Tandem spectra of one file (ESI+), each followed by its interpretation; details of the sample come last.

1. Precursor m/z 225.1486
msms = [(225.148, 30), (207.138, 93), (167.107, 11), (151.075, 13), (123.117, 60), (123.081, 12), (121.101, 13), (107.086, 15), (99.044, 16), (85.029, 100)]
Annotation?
Ion formula C13H21O3+; adduct and structure open. Retention 312 s.
Annotated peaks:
85.029: C4H5O2+
99.044: C5H7O2+
107.086: C8H11+
121.101: C9H13+
123.081: C8H11O+
123.117: C9H15+
151.075: C9H11O2+ (loss of C4H10O)
167.107: C10H15O2+ (loss of C3H6O)
207.138: C13H19O2+ (loss of H2O)
225.148: precursor

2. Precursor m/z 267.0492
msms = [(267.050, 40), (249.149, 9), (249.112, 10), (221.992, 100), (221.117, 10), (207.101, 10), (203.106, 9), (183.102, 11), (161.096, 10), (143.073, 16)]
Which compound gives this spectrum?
Likely formula C12H15BrN2 ([M+H]+, ion C12H16BrN2+). Likely class: Indoles and derivatives. Retention 325 s.
Annotated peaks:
143.073: C10H9N+•
221.992: C10H9BrN+ (loss of C2H7N)
267.050: precursor

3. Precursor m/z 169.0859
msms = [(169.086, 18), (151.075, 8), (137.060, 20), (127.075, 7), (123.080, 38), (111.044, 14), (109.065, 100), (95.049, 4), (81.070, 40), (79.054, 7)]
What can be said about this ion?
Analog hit: Vanylglycol | COc1cc(C(O)CO)ccc1O | [M+H-H2O]+ | delta +2.0157 | +H2. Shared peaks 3, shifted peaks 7. Ion formula C9H13O3+. Probably two more hydrogens (a reduced form); the site is not known. The formula is firmer than the structure. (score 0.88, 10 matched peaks). Retention 317 s.
Annotated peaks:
79.054: C6H7+ (loss of C3H6O3)
81.070: C6H9+ (loss of C3H4O3)
95.049: C6H7O+ (loss of C3H6O2)
109.065: C7H9O+ (loss of C2H4O2)
111.044: C6H7O2+ (loss of C3H6O)
123.080: C8H11O+ (loss of CH2O2)
127.075: C7H11O2+ (loss of C2H2O)
137.060: C8H9O2+ (loss of CH4O)
151.075: C9H11O2+ (loss of H2O)
169.086: precursor

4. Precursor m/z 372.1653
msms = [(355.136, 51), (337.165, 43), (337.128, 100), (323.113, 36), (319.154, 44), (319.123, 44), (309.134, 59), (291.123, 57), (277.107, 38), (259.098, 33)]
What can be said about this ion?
Likely formula C17H22O8 ([M+NH4]+, ion C17H26NO8+). Retention 309 s.
Annotated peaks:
259.098: C15H15O4+
277.107: C15H17O5+ (loss of C2H9NO3)
291.123: C16H19O5+ (loss of CH7NO3)
309.134: C16H21O6+ (loss of CH5NO2)
323.113: C16H19O7+ (loss of CH7NO)
337.128: C17H21O7+ (loss of H2O + NH3)

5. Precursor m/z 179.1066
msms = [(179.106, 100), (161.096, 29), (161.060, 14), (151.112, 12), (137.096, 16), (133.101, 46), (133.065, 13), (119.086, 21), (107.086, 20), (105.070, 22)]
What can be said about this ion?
Ion formula C11H15O2+; adduct and structure open. Retention 297 s.
Annotated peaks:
105.070: C8H9+ (loss of C3H6O2)
107.086: C8H11+ (loss of C3H4O2)
119.086: C9H11+ (loss of C2H4O2)
133.065: C9H9O+ (loss of C2H6O)
133.101: C10H13+ (loss of CH2O2)
137.096: C9H13O+ (loss of C2H2O)
151.112: C10H15O+ (loss of CO)
161.096: C11H13O+ (loss of H2O)
179.106: precursor

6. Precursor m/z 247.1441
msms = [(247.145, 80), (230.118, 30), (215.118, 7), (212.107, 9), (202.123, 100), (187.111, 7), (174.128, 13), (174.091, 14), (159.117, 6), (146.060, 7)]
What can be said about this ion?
Ion formula C14H19N2O2+; adduct and structure open. Retention 302 s.
Annotated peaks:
146.060: C9H8NO+
159.117: C12H15+ (loss of C2H4N2O2)
174.091: C11H12NO+ (loss of C3H7NO)
174.128: C12H16N+ (loss of C2H3NO2)
187.111: C13H15O+ (loss of CH4N2O)
202.123: C13H16NO+ (loss of CH3NO)
212.107: C14H14NO+ (loss of H2O + NH3)
215.118: C13H15N2O+ (loss of CH4O)
230.118: C14H16NO2+ (loss of NH3)
247.145: precursor

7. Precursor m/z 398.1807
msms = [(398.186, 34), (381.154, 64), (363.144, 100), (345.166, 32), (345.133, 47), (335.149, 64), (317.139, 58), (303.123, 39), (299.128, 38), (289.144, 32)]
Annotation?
Ion formula C19H28NO8+; adduct and structure open. Retention 324 s.
Annotated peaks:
289.144: C17H21O4+
299.128: C18H19O4+ (loss of CH9NO4)
303.123: C17H19O5+ (loss of C2H9NO3)
317.139: C18H21O5+ (loss of CH7NO3)
335.149: C18H23O6+ (loss of CH5NO2)
345.133: C19H21O6+ (loss of 2 H2O + NH3)
363.144: C19H23O7+ (loss of H2O + NH3)
381.154: C19H25O8+ (loss of NH3)

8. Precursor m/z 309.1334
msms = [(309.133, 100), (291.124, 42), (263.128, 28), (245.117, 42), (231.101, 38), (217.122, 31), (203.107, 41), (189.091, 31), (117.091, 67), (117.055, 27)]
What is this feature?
Ion formula C16H21O6+; adduct and structure open. Retention 321 s.
Annotated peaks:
117.055: C5H9O3+
117.091: C6H13O2+
189.091: C12H13O2+
203.107: C13H15O2+
217.122: C14H17O2+ (loss of C2H4O4)
231.101: C14H15O3+ (loss of C2H6O3)
245.117: C15H17O3+ (loss of CH2O2 + H2O)
263.128: C15H19O4+ (loss of CH2O2)
291.124: C16H19O5+ (loss of H2O)
309.133: precursor

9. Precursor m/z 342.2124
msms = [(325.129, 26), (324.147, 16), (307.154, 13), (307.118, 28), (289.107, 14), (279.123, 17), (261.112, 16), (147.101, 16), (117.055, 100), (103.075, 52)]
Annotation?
Likely formula C14H28O8 ([M+NH4]+, ion C14H32NO8+). Retention 278 s.
Annotated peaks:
103.075: C5H11O2+
117.055: C5H9O3+
147.101: C7H15O3+

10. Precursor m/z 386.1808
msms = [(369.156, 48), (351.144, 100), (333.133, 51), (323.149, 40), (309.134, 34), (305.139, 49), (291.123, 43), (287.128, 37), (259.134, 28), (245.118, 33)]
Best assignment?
Likely formula C18H24O8 ([M+NH4]+, ion C18H28NO8+). Retention 308 s.
Annotated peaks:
245.118: C15H17O3+
259.134: C16H19O3+
287.128: C17H19O4+ (loss of CH9NO4)
291.123: C16H19O5+ (loss of C2H9NO3)
305.139: C17H21O5+ (loss of CH7NO3)
309.134: C16H21O6+ (loss of C2H7NO2)
323.149: C17H23O6+ (loss of CH5NO2)
333.133: C18H21O6+ (loss of 2 H2O + NH3)
351.144: C18H23O7+ (loss of H2O + NH3)

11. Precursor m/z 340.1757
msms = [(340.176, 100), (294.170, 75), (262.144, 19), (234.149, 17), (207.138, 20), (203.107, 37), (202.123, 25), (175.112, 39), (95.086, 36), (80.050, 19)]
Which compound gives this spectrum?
Likely formula C17H25NO6 ([M+H]+, ion C17H26NO6+). Retention 311 s.
Annotated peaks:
80.050: C5H6N+
95.086: C7H11+
175.112: C12H15O+
202.123: C13H16NO+
203.107: C13H15O2+
207.138: C13H19O2+
234.149: C14H20NO2+
262.144: C15H20NO3+ (loss of C2H6O3)
294.170: C16H24NO4+ (loss of CH2O2)
340.176: precursor

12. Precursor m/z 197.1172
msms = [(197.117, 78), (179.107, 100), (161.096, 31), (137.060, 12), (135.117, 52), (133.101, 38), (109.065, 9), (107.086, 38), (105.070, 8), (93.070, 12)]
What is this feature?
Level 2: Loliolide | C11H16O3 | [M+H]+ | CC1(C)CC(O)CC2(C)OC(=O)C=C12. Belongs to Organoheterocyclic compounds / Benzofurans. Retention 273 s.
Annotated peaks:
93.070: C7H9+
105.070: C8H9+ (loss of C3H8O3)
107.086: C8H11+ (loss of C3H6O3)
109.065: C7H9O+ (loss of C4H8O2)
133.101: C10H13+ (loss of CH2O2 + H2O)
135.117: C10H15+ (loss of CH2O3)
137.060: C8H9O2+ (loss of C3H8O)
161.096: C11H13O+ (loss of 2 H2O)
179.107: C11H15O2+ (loss of H2O)
197.117: precursor

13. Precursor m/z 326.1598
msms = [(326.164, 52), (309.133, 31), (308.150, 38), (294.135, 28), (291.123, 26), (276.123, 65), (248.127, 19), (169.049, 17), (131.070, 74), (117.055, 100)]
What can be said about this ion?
Unknown. Retention 307 s.

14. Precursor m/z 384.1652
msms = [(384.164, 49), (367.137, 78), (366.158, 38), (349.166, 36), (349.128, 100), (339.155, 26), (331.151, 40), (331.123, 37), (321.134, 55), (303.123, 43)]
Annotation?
Likely formula C18H22O8 ([M+NH4]+, ion C18H26NO8+). Retention 279 s.
Annotated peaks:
303.123: C17H19O5+ (loss of CH7NO3)
321.134: C17H21O6+ (loss of CH5NO2)
349.128: C18H21O7+ (loss of H2O + NH3)
384.164: precursor

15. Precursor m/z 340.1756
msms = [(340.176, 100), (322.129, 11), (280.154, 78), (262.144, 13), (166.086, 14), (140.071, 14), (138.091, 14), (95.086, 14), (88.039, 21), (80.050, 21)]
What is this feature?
Likely formula C17H25NO6 ([M+H]+, ion C17H26NO6+). Likely class: Carboxylic acids and derivatives. Retention 280 s.
Annotated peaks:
80.050: C5H6N+
88.039: C3H6NO2+
95.086: C7H11+
138.091: C8H12NO+
140.071: C7H10NO2+
166.086: C9H12NO2+
262.144: C15H20NO3+ (loss of C2H6O3)
280.154: C15H22NO4+ (loss of C2H4O2)
340.176: precursor

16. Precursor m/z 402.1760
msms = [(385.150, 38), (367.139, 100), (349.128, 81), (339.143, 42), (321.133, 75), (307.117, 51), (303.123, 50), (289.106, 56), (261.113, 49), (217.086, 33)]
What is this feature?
Likely formula C18H24O9 ([M+NH4]+, ion C18H28NO9+). Retention 281 s.
Annotated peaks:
217.086: C13H13O3+
303.123: C17H19O5+ (loss of CH9NO4)
307.117: C16H19O6+ (loss of C2H9NO3)
321.133: C17H21O6+ (loss of CH7NO3)
339.143: C17H23O7+ (loss of CH5NO2)
349.128: C18H21O7+ (loss of 2 H2O + NH3)
367.139: C18H23O8+ (loss of H2O + NH3)
385.150: C18H25O9+ (loss of NH3)

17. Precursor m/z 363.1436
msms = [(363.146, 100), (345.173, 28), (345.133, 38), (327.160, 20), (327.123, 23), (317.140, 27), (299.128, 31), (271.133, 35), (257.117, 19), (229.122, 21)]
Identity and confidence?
No confident match or formula. Retention 308 s.

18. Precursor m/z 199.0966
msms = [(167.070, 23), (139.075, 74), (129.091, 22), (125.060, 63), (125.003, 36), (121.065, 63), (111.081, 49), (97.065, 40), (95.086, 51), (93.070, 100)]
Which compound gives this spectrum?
Likely formula C10H14O4 ([M+H]+, ion C10H15O4+). Retention 286 s.
Annotated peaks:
93.070: C7H9+
95.086: C7H11+
97.065: C6H9O+
111.081: C7H11O+ (loss of C3H4O3)
121.065: C8H9O+ (loss of C2H6O3)
125.060: C7H9O2+ (loss of C3H6O2)
129.091: C7H13O2+ (loss of C3H2O2)
139.075: C8H11O2+ (loss of C2H4O2)
167.070: C9H11O3+ (loss of CH4O)

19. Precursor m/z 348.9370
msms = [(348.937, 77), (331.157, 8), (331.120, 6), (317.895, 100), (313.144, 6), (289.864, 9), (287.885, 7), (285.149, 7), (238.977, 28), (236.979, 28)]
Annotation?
No annotation. Retention 310 s.

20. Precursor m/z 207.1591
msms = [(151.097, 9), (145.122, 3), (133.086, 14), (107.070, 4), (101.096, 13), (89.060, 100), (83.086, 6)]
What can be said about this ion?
Ion formula C10H23O4+; adduct and structure open. Likely class: Organooxygen compounds. Retention 317 s.
Annotated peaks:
83.086: C6H11+
89.060: C4H9O2+
101.096: C6H13O+
107.070: C4H11O3+
133.086: C6H13O3+ (loss of C4H10O)
151.097: C6H15O4+ (loss of C4H8)

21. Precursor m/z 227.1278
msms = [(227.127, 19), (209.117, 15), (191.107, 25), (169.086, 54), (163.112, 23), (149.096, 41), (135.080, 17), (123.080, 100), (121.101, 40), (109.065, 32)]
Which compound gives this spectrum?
Likely formula C12H18O4 ([M+H]+, ion C12H19O4+). Retention 300 s.
Annotated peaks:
109.065: C7H9O+
121.101: C9H13+
123.080: C8H11O+
135.080: C9H11O+ (loss of C3H8O3)
149.096: C10H13O+ (loss of C2H6O3)
163.112: C11H15O+ (loss of CH2O2 + H2O)
169.086: C9H13O3+ (loss of C3H6O)
191.107: C12H15O2+ (loss of 2 H2O)
209.117: C12H17O3+ (loss of H2O)
227.127: precursor

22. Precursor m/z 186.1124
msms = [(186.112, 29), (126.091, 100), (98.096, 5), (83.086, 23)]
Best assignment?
Likely formula C9H15NO3 ([M+H]+, ion C9H16NO3+). Retention 292 s.
Annotated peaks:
83.086: C6H11+
98.096: C6H12N+ (loss of C3H4O3)
126.091: C7H12NO+ (loss of C2H4O2)
186.112: precursor

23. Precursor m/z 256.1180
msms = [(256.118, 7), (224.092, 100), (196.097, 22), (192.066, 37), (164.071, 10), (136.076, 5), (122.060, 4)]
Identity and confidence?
Ion formula C12H18NO5+; adduct and structure open. Retention 283 s.
Annotated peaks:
136.076: C8H10NO+
164.071: C9H10NO2+ (loss of C3H8O3)
192.066: C10H10NO3+ (loss of C2H8O2)
196.097: C10H14NO3+ (loss of C2H4O2)
224.092: C11H14NO4+ (loss of CH4O)
256.118: precursor

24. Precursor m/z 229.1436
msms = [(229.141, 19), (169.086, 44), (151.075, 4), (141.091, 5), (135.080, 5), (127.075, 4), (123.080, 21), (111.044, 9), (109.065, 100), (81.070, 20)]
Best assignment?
Likely formula C12H20O4 ([M+H]+, ion C12H21O4+). Retention 315 s.
Annotated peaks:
81.070: C6H9+
109.065: C7H9O+
111.044: C6H7O2+
123.080: C8H11O+
127.075: C7H11O2+
135.080: C9H11O+ (loss of C3H10O3)
141.091: C8H13O2+ (loss of C4H8O2)
151.075: C9H11O2+ (loss of C3H10O2)
169.086: C9H13O3+ (loss of C3H8O)
229.141: precursor

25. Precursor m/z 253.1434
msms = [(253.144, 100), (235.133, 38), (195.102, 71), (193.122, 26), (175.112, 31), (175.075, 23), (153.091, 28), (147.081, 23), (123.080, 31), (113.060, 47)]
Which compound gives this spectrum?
Ion formula C14H21O4+; adduct and structure open. Retention 325 s.
Annotated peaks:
113.060: C6H9O2+
123.080: C8H11O+
147.081: C10H11O+
153.091: C9H13O2+
175.075: C11H11O2+ (loss of C3H10O2)
175.112: C12H15O+ (loss of C2H6O3)
193.122: C12H17O2+ (loss of C2H4O2)
195.102: C11H15O3+ (loss of C3H6O)
235.133: C14H19O3+ (loss of H2O)
253.144: precursor

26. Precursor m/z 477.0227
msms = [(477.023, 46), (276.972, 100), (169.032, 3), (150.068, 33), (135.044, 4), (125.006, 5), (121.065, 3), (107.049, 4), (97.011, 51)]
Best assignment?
Unknown. Retention 306 s.

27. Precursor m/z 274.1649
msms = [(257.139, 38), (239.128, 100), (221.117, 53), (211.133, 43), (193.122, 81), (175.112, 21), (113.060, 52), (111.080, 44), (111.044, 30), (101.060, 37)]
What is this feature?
Ion formula C13H24NO5+; adduct and structure open. Retention 303 s.
Annotated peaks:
101.060: C5H9O2+
111.044: C6H7O2+
111.080: C7H11O+
113.060: C6H9O2+
175.112: C12H15O+ (loss of CH9NO4)
193.122: C12H17O2+ (loss of CH7NO3)
211.133: C12H19O3+ (loss of CH5NO2)
221.117: C13H17O3+ (loss of 2 H2O + NH3)
239.128: C13H19O4+ (loss of H2O + NH3)
257.139: C13H21O5+ (loss of NH3)

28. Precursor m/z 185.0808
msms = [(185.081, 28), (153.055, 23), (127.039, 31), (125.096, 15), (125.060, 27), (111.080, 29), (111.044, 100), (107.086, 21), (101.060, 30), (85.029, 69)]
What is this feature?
Ion formula C9H13O4+; adduct and structure open. Retention 275 s.
Annotated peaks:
85.029: C4H5O2+
101.060: C5H9O2+ (loss of C4H4O2)
107.086: C8H11+ (loss of CH2O4)
111.044: C6H7O2+ (loss of C3H6O2)
111.080: C7H11O+ (loss of C2H2O3)
125.060: C7H9O2+ (loss of C2H4O2)
127.039: C6H7O3+ (loss of C3H6O)
153.055: C8H9O3+ (loss of CH4O)
185.081: precursor

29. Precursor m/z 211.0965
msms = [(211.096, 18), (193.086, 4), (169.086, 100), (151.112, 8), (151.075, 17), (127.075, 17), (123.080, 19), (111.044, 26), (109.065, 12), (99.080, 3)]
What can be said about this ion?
Ion formula C11H15O4+; adduct and structure open. Retention 276 s.
Annotated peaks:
109.065: C7H9O+
111.044: C6H7O2+
123.080: C8H11O+ (loss of C3H4O3)
127.075: C7H11O2+ (loss of C4H4O2)
151.075: C9H11O2+ (loss of C2H4O2)
169.086: C9H13O3+ (loss of C2H2O)
211.096: precursor

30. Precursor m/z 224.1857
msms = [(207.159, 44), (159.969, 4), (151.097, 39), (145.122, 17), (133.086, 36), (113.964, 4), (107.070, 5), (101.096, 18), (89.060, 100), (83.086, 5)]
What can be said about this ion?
[M+NH4]+ of C10H22O4: Triethylene glycol monobutyl ether, CCCCOCCOCCOCCO. Likely class: Organooxygen compounds. Retention 317 s.
Annotated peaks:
83.086: C6H11+
89.060: C4H9O2+ (*CCOCCO)
101.096: C6H13O+ (*CCOCCCC)
107.070: C4H11O3+ (*OCCOCCO)
145.122: C8H17O2+ (*CCOCCOCCCC)
151.097: C6H15O4+ (*OCCOCCOCCO)
207.159: C10H23O4+ (loss of NH3)
Possible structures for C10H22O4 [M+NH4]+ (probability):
98% Triethylene glycol monobutyl ether, CCCCOCCOCCOCCO
2% something else

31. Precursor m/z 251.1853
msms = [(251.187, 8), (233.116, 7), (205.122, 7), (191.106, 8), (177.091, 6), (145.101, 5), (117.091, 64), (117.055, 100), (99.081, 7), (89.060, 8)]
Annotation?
Likely formula C12H26O5 ([M+H]+, ion C12H27O5+). Retention 281 s.
Annotated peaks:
89.060: C4H9O2+
99.081: C6H11O+
117.055: C5H9O3+
117.091: C6H13O2+
251.187: precursor

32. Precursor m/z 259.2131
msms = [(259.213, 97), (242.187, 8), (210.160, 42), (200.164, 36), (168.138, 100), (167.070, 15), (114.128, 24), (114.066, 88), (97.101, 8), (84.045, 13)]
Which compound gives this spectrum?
Likely formula C12H26N4O2 ([M+H]+, ion C12H27N4O2+). Retention 313 s.
Annotated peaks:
84.045: C4H6NO+
97.101: C7H13+
114.066: C4H8N3O+
114.128: C7H16N+
168.138: C10H18NO+ (loss of C2H9N3O)
200.164: C11H22NO2+ (loss of CH5N3)
210.160: C11H20N3O+ (loss of CH7NO)
242.187: C12H24N3O2+ (loss of NH3)
259.213: precursor

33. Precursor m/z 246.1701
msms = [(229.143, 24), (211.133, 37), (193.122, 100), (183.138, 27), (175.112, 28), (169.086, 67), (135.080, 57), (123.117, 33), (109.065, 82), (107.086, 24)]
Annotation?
Ion formula C12H24NO4+; adduct and structure open. Retention 319 s.
Annotated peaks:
107.086: C8H11+
109.065: C7H9O+
123.117: C9H15+
135.080: C9H11O+
169.086: C9H13O3+ (loss of C3H11NO)
175.112: C12H15O+ (loss of H9NO3)
183.138: C11H19O2+ (loss of CH5NO2)
193.122: C12H17O2+ (loss of 2 H2O + NH3)
211.133: C12H19O3+ (loss of H2O + NH3)
229.143: C12H21O4+ (loss of NH3)

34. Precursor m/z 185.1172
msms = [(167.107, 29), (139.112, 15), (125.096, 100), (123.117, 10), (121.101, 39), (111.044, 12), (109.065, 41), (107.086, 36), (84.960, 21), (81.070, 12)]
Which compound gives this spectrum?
Ion formula C10H17O3+; adduct and structure open. Retention 288 s.
Annotated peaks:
81.070: C6H9+
107.086: C8H11+ (loss of C2H6O3)
109.065: C7H9O+ (loss of C3H8O2)
111.044: C6H7O2+ (loss of C4H10O)
121.101: C9H13+ (loss of CH2O2 + H2O)
123.117: C9H15+ (loss of CH2O3)
125.096: C8H13O+ (loss of C2H4O2)
139.112: C9H15O+ (loss of CH2O2)
167.107: C10H15O2+ (loss of H2O)

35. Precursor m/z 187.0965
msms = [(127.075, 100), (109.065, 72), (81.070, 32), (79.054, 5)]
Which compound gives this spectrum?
Ion formula C9H15O4+; adduct and structure open. Retention 321 s.
Annotated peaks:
79.054: C6H7+
81.070: C6H9+
109.065: C7H9O+ (loss of C2H6O3)
127.075: C7H11O2+ (loss of C2H4O2)

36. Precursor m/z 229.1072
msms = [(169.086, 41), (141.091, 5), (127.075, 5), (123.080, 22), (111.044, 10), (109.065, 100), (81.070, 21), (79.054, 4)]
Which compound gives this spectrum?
Likely formula C11H16O5 ([M+H]+, ion C11H17O5+). Retention 313 s.
Annotated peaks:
81.070: C6H9+
109.065: C7H9O+
111.044: C6H7O2+
123.080: C8H11O+
127.075: C7H11O2+
141.091: C8H13O2+ (loss of C3H4O3)
169.086: C9H13O3+ (loss of C2H4O2)

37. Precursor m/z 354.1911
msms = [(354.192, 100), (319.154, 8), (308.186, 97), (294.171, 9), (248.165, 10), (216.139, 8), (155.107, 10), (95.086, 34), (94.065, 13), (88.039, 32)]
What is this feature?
Ion formula C18H28NO6+; adduct and structure open. Likely class: Carboxylic acids and derivatives. Retention 316 s.
Annotated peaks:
88.039: C3H6NO2+
94.065: C6H8N+
95.086: C7H11+
155.107: C9H15O2+
216.139: C14H18NO+
248.165: C15H22NO2+
294.171: C16H24NO4+ (loss of C2H4O2)
308.186: C17H26NO4+ (loss of CH2O2)
319.154: C18H23O5+ (loss of H2O + NH3)
354.192: precursor

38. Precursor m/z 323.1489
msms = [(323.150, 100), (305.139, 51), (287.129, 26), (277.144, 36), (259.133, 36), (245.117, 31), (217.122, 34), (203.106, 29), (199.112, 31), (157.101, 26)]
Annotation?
Likely formula C17H22O6 ([M+H]+, ion C17H23O6+). Retention 320 s.
Annotated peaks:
157.101: C12H13+
199.112: C14H15O+
203.106: C13H15O2+
217.122: C14H17O2+
245.117: C15H17O3+ (loss of C2H6O3)
259.133: C16H19O3+ (loss of CH2O2 + H2O)
277.144: C16H21O4+ (loss of CH2O2)
287.129: C17H19O4+ (loss of 2 H2O)
305.139: C17H21O5+ (loss of H2O)
323.150: precursor

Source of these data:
Source given for the study: environmental samples
Instrument: Q Exactive
Study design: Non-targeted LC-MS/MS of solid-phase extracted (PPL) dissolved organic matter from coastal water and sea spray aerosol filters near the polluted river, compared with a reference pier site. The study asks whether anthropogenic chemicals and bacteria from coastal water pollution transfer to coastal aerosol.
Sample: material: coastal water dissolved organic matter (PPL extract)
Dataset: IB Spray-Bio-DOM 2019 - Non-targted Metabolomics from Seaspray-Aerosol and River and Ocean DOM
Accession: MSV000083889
